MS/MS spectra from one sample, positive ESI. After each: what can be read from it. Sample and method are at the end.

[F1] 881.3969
major: 177.0542 [C10H9O3+], 265.1535 [C14H21N2O3+], 441.2013 [C24H29N2O6+], 442.2040. minor: 145.0296, 178.0569, 179.0587, 247.1434, 248.1271, 266.1578, 291.1340 [C15H19N2O4+], 292.1368, 443.2072, 463.1689.
What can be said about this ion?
The ion is C48H57N4O12+. Observed at 4.4 min.

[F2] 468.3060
major: 110.0713 [C5H8N3+], 156.0761 [C6H10N3O2+], 468.3050 [precursor]. minor: 83.0612 [C4H7N2+], 95.0599 [C5H7N2+], 97.0999, 109.0997, 111.0744, 123.0771, 123.1159, 157.0800, 189.1163, 422.2995 [C23H40N3O4+ loss of CH2O2], 423.3030.
Best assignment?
C24H42N3O6+; most likely C24H41N3O6 as [M+H]+. No structure assigned. Observed at 4.5 min.

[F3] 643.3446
major: 467.3146. minor: 151.0713, 165.0899 [C10H13O2+], 173.1304, 175.0774, 185.1311, 215.1484, 321.1488 [C21H21O3+], 437.1823, 467.2117, 468.3119, 469.3138, 641.3331, 643.3446 [precursor].
Identity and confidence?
The ion is C34H52NaO10+. Observed at 6.0 min.

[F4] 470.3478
major: 85.0283 [C4H5O2+], 95.0850 [C7H11+], 121.1037, 135.1154, 144.1019 [C7H14NO2+], 277.2183, 470.3460 [precursor]. minor: 105.0668, 131.0848 [C10H11+], 145.1039, 147.1196, 161.1314 [C12H17+], 259.2003, 361.2348.
Identity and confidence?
Lipid: CAR 19:2;O2 (C26H47NO6, [M+H]+). Observed at 6.9 min.

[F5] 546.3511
major: 104.1070 [C5H14NO+], 146.9833 [C4H4O4P+], 487.2829, 488.2811. minor: 86.0964 [C5H12N+], 111.1202, 198.9602, 216.9710, 341.3028 [C21H41O3+], 342.3086, 368.2732, 406.1563, 443.2413, 546.3514 [precursor].
Best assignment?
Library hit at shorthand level: LPC 18:0 | C26H54NO7P | [M+Na]+. (lysophosphatidylcholine). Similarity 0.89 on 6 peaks. Observed at 7.4 min.

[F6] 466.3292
major: 294.3157 [C20H40N+ loss of C3H9O6P], 312.3253 [C20H42NO+ loss of C3H7O5P]. minor: 84.0777, 98.9854, 104.0838, 125.0017, 155.0086, 163.1167, 165.0625, 198.0521 [C5H13NO5P+], 295.3214, 312.2445, 388.0150, 466.3308 [precursor].
Annotation?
C23H49NO6P+; most likely C23H48NO6P as [M+H]+. No structure assigned. Class: Glycerophospholipids. Observed at 7.4 min.
Possible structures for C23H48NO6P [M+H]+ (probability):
CCCCCCCCC=CCCCCCCCCNCCOP(=O)(O)OCC(O)CO (in silico) 0.09
something else 0.91

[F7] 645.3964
major: 469.3642 [C29H50NaO3+ loss of C6H8O6], 470.3684. minor: 165.0896, 198.9958, 199.0204 [C6H8NaO6+], 200.0285, 217.0281, 218.1782, 306.9884, 333.2435, 471.3788 [C29H52NaO3+ loss of C6H6O6], 506.3760, 627.4030, 645.4044.
What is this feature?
C35H58NaO9+; most likely C35H58O9 as [M+Na]+. No structure assigned. Observed at 7.5 min.

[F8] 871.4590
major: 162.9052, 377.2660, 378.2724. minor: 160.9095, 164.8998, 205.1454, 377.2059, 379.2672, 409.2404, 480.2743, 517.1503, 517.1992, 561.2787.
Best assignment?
Unassigned. Observed at 7.7 min.

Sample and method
Source: Mus musculus
Acquired on: maXis
Preparation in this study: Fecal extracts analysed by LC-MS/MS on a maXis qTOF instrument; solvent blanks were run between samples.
This injection: time: week 2, t=0; treatment: antibiotics (ampicillin, vancomycin, neomycin, metronidazole) and bile acid gavage; method: maXis qTOF, LC-MS/MS; material: feces
Study: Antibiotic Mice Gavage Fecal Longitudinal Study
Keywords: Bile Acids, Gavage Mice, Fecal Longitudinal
